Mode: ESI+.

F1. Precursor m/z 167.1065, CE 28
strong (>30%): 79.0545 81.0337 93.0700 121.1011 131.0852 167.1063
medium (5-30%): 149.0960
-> Composition C10H15O2+; not identified further.
Peak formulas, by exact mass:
- 79.0545 = C6H7+
- 81.0337 = C5H5O+
- 93.0700 = C7H9+
- 121.1011 = C9H13+
- 131.0852 = C10H11+
- 149.0960 = C10H13O+
- 167.1063 = C10H15O2+ precursor

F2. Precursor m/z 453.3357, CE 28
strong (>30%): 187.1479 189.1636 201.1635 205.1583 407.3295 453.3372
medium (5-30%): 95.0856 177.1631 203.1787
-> Composition C30H45O3+; not identified further.
Peak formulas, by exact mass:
- 95.0856 = C7H11+
- 177.1631 = C13H21+
- 187.1479 = C14H19+
- 189.1636 = C14H21+
- 201.1635 = C15H21+
- 203.1787 = C15H23+
- 205.1583 = C14H21O+
- 407.3295 = C29H43O+
- 453.3372 = C30H45O3+ precursor

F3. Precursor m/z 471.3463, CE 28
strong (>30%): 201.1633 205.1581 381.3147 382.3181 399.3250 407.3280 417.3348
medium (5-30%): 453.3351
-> Composition C30H47O4+; not identified further.
Ranked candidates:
- euscaphic acid, CC1CCC2(C(=O)O)CCC3(C)C(=CCC4C5(C)CC(O)C(O)C(C)(C)C5CCC43C)C2C1(C)O as [M+H-H2O]+ 0.30
- Gypsogenin, CC1(C)CCC2(C(=O)O)CCC3(C)C(=CCC4C5(C)CCC(O)C(C)(C=O)C5CCC43C)C2C1 as [M+H]+ 0.08
- bayogenin, CC1(C)CCC2(C(=O)O)CCC3(C)C(=CCC4C5(C)CC(O)C(O)C(C)(CO)C5CCC43C)C2C1 as [M+H-H2O]+ 0.06
- Lantic acid, CC1CCC2(C(=O)O)CCC3(C)C(=CCC4C56CCC(O)(OC5)C(C)(C)C6CCC43C)C2C1C as [M+H]+ 0.04
- Lantanolic acid, CC1(C)CCC2(C(=O)O)CCC3(C)C(=CCC4C56CCC(O)(OC5)C(C)(C)C6CCC43C)C2C1 as [M+H]+ 0.03
- none of these 0.49
Peak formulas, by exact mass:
- 201.1633 = C15H21+
- 205.1581 = C14H21O+
- 381.3147 = C27H41O+
- 399.3250 = C27H43O2+
- 453.3351 = C30H45O3+
